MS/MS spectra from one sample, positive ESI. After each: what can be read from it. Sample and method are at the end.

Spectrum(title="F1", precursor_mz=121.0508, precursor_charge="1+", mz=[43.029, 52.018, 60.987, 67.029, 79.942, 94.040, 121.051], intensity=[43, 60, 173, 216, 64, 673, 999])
C5H4N4, seen as [M+H]+. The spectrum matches Purine, c1ncc2nc[nH]c2n1 (MSI level 2). No standard was run, so an isomer is possible.
Assigned peaks: 52.018: C3H2N+ loss of C2H3N3; 67.029: C3H3N2+ loss of C2H2N2; 94.040: C4H4N3+ loss of HCN; 121.051: C5H5N4+ precursor

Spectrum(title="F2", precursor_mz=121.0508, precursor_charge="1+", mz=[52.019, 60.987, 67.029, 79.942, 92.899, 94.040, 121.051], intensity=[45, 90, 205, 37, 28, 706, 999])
Neutral formula C5H4N4 ([M+H]+); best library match Purine, SMILES c1ncc2nc[nH]c2n1. A positional isomer or stereoisomer could give the same spectrum.
Assigned peaks: 52.019: C3H2N+ loss of C2H3N3; 67.029: C3H3N2+ loss of C2H2N2; 94.040: C4H4N3+ loss of HCN; 121.051: C5H5N4+ precursor

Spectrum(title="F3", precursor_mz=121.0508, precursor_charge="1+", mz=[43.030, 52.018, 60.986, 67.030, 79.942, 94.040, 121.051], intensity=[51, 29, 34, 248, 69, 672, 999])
Putatively Purine (C5H4N4, [M+H]+): c1ncc2nc[nH]c2n1.
Assigned peaks: 52.018: C3H2N+ loss of C2H3N3; 67.030: C3H3N2+ loss of C2H2N2; 94.040: C4H4N3+ loss of HCN; 121.051: C5H5N4+ precursor

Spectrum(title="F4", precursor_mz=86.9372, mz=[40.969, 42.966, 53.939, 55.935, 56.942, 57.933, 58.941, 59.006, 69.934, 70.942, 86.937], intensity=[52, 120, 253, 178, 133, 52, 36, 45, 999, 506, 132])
No confident match or formula.

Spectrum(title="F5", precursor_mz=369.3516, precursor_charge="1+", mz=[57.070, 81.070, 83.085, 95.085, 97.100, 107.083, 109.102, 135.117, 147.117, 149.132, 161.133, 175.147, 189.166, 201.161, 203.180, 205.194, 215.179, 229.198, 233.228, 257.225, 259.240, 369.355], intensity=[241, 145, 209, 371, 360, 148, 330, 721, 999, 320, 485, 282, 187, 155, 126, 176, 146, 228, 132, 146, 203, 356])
Composition C27H45+; not identified further.
Assigned peaks: 57.070: C4H9+; 81.070: C6H9+; 83.085: C6H11+; 95.085: C7H11+; 97.100: C7H13+; 109.102: C8H13+; 135.117: C10H15+; 147.117: C11H15+; 149.132: C11H17+; 161.133: C12H17+; 175.147: C13H19+ loss of C14H26; 203.180: C15H23+ loss of C12H22; 215.179: C16H23+ loss of C11H22; 369.355: C27H45+ precursor

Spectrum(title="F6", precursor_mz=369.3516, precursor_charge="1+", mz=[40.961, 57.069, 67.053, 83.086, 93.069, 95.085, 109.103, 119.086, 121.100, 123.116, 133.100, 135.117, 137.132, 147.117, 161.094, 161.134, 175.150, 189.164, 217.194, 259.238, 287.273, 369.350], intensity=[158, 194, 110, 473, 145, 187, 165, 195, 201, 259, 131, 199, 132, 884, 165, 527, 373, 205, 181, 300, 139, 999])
Composition C27H45+; not identified further.
Candidates, with the chance of each: Cholesterol, CC(C)CCCC(C)C1CCC2C3CC=C4CC(O)CCC4(C)C3CCC12C as [M+H-H2O]+ 13%; CC(C)CCCC(C)C1CCC2C3CC(O)C4=CCCCC4(C)C3CCC12C as [M+H-H2O]+ 6%; 9,10-seco-5,7,10(19)-cholestatriene, C=C1CCCCC1=CC=C1CCCC2(C)C1CCC2C(C)CCCC(C)C as [M+H]+ 4%; Allocholesterol, CC(C)CCCC(C)C1CCC2C3CCC4=CC(O)CCC4(C)C3CCC12C as [M+H-H2O]+ 4%; CC(C)CCCC(C)C1CCC2C3C(O)CC4=CCCCC4(C)C3CCC12C as [M+H-H2O]+ 3%; something else 70%
Assigned peaks: 83.086: C6H11+; 93.069: C7H9+; 95.085: C7H11+; 119.086: C9H11+; 121.100: C9H13+; 123.116: C9H15+; 135.117: C10H15+; 137.132: C10H17+; 147.117: C11H15+; 189.164: C14H21+ loss of C13H24; 287.273: C21H35+ loss of C6H10; 369.350: C27H45+ precursor

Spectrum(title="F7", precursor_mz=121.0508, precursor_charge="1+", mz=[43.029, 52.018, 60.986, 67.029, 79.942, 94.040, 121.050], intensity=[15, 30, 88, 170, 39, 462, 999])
Neutral formula C5H4N4 ([M+H]+); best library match Purine, SMILES c1ncc2nc[nH]c2n1.
Assigned peaks: 52.018: C3H2N+ loss of C2H3N3; 67.029: C3H3N2+ loss of C2H2N2; 94.040: C4H4N3+ loss of HCN; 121.050: C5H5N4+ precursor

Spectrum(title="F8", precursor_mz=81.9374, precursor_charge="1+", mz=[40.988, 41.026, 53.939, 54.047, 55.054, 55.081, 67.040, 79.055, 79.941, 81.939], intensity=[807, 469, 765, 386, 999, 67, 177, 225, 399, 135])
Not annotated.

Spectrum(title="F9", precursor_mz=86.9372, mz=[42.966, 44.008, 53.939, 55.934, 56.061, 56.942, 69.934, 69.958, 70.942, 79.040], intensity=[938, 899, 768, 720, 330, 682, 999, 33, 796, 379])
Not annotated.

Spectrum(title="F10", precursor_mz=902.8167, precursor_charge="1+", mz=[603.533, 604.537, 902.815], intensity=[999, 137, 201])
Lipid: TG 54:3 (C57H104O6, [M+NH4]+). Sum composition; the individual chains are not resolved.
Assigned peaks: 603.533: C39H71O4+; 902.815: C57H108NO6+ precursor

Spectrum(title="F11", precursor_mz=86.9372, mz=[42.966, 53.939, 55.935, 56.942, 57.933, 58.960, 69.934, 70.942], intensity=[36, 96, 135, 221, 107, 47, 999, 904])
Unknown.

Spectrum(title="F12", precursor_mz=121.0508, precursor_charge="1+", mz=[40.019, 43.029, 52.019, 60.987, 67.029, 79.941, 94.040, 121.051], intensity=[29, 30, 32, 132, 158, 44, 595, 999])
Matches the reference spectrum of Purine. Formula C5H4N4, ion [M+H]+, structure c1ncc2nc[nH]c2n1.
Assigned peaks: 40.019: C2H2N+ loss of C3H3N3; 52.019: C3H2N+ loss of C2H3N3; 67.029: C3H3N2+ loss of C2H2N2; 94.040: C4H4N3+ loss of HCN; 121.051: C5H5N4+ precursor

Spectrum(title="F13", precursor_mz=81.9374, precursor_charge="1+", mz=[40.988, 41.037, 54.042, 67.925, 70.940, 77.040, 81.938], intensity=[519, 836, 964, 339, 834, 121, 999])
Not annotated.

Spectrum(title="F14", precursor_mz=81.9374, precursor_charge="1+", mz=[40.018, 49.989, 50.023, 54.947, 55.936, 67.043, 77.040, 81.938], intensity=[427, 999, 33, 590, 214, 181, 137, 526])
No confident match or formula.

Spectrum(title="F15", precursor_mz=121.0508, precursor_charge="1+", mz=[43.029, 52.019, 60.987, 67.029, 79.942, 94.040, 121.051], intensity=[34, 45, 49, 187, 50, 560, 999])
[M+H]+ of Purine (C5H4N4); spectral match. c1ncc2nc[nH]c2n1.
Assigned peaks: 52.019: C3H2N+ loss of C2H3N3; 67.029: C3H3N2+ loss of C2H2N2; 94.040: C4H4N3+ loss of HCN; 121.051: C5H5N4+ precursor

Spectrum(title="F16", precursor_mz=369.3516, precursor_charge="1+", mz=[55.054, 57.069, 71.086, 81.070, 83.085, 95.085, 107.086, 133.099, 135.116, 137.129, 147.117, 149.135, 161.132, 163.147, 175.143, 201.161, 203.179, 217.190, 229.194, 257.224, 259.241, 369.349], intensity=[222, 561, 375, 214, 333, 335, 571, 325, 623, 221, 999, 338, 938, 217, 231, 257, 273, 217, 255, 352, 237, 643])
Composition C27H45+; not identified further. Class: Steroids and steroid derivatives.
Candidates, with the chance of each: Cholesterol, CC(C)CCCC(C)C1CCC2C3CC=C4CC(O)CCC4(C)C3CCC12C as [M+H-H2O]+ 28%; 5alpha-cholest-7-en-3beta-ol, CC(C)CCCC(C)C1CCC2C3=CCC4CC(O)CCC4(C)C3CCC21C as [M+H-H2O]+ 9%; CC(C)CCCC(C)C1CCC2C3CC(O)C4=CCCCC4(C)C3CCC12C as [M+H-H2O]+ 6%; CC(C)=CCCC(C)C1CCC2C3CC=C4CCCCC4(C)C3CCC12C as [M+H]+ 6%; CC(C)CCCC(C)C1CCC2C3C(O)CC4=CCCCC4(C)C3CCC12C as [M+H-H2O]+ 5%; something else 46%
Assigned peaks: 55.054: C4H7+; 57.069: C4H9+; 71.086: C5H11+; 81.070: C6H9+; 83.085: C6H11+; 95.085: C7H11+; 107.086: C8H11+; 135.116: C10H15+; 147.117: C11H15+; 161.132: C12H17+; 203.179: C15H23+ loss of C12H22; 259.241: C19H31+ loss of C8H14; 369.349: C27H45+ precursor

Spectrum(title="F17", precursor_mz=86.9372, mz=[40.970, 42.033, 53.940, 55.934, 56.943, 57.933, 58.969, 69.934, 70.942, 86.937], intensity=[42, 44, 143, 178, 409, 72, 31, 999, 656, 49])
No annotation.

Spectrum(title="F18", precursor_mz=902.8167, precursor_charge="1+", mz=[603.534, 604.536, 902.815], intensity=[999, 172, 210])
Lipid: TG 54:3 (C57H104O6, [M+NH4]+).
Assigned peaks: 603.534: C39H71O4+; 902.815: C57H108NO6+ precursor

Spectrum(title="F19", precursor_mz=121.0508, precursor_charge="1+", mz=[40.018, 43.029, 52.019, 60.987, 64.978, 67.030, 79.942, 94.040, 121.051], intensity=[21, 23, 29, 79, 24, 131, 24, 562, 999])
[M+H]+ of Purine (C5H4N4); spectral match. c1ncc2nc[nH]c2n1 Stereochemistry is not determined.
Assigned peaks: 40.018: C2H2N+ loss of C3H3N3; 52.019: C3H2N+ loss of C2H3N3; 67.030: C3H3N2+ loss of C2H2N2; 94.040: C4H4N3+ loss of HCN; 121.051: C5H5N4+ precursor

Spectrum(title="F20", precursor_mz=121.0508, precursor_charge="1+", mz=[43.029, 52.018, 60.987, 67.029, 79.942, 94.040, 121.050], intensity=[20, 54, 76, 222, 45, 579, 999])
C5H4N4, seen as [M+H]+. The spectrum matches Purine, c1ncc2nc[nH]c2n1 (MSI level 2). A positional isomer or stereoisomer could give the same spectrum.
Assigned peaks: 52.018: C3H2N+ loss of C2H3N3; 67.029: C3H3N2+ loss of C2H2N2; 94.040: C4H4N3+ loss of HCN; 121.050: C5H5N4+ precursor

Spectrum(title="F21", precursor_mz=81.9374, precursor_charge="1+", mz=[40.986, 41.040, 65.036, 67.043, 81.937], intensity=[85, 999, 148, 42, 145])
Unknown.

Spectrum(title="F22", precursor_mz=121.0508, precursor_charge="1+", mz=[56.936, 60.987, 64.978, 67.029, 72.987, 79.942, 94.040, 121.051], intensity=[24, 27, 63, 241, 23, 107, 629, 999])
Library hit: Purine; C5H4N4; [M+H]+; c1ncc2nc[nH]c2n1. No standard was run, so an isomer is possible.
Assigned peaks: 67.029: C3H3N2+ loss of C2H2N2; 94.040: C4H4N3+ loss of HCN; 121.051: C5H5N4+ precursor

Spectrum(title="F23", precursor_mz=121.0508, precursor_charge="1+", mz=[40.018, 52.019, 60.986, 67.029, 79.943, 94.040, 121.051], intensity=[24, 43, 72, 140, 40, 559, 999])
[M+H]+ of Purine (C5H4N4); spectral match. c1ncc2nc[nH]c2n1 Isomers are not excluded.
Assigned peaks: 40.018: C2H2N+ loss of C3H3N3; 52.019: C3H2N+ loss of C2H3N3; 67.029: C3H3N2+ loss of C2H2N2; 94.040: C4H4N3+ loss of HCN; 121.051: C5H5N4+ precursor

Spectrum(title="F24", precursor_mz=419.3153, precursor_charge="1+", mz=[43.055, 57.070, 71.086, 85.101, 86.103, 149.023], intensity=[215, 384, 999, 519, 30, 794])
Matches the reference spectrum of Bis(3,5,5-trimethylhexyl) phthalate. Formula C26H42O4, ion [M+H]+, structure c1ccc(C(=O)OCCC(C)CC(C)(C)C)c(C(=O)OCCC(C)CC(C)(C)C)c1. The isomer Maxacalcitol (C=C1C(=CC=C2CCCC3(C)C2CCC3C(C)OCCC(C)(C)O)CC(O)CC1O) fits about as well.
Assigned peaks: 43.055: C3H7+; 57.070: C4H9+; 71.086: C5H11+; 85.101: C6H13+; 149.023: C8H5O3+

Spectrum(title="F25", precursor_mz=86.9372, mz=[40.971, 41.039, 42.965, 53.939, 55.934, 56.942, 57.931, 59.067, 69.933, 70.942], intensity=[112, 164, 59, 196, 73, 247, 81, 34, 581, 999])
No annotation.

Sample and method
Source: Homo sapiens
MS platform: 6545 Q-TOF LC/MS
Sample: dose: 20 uL injection
Data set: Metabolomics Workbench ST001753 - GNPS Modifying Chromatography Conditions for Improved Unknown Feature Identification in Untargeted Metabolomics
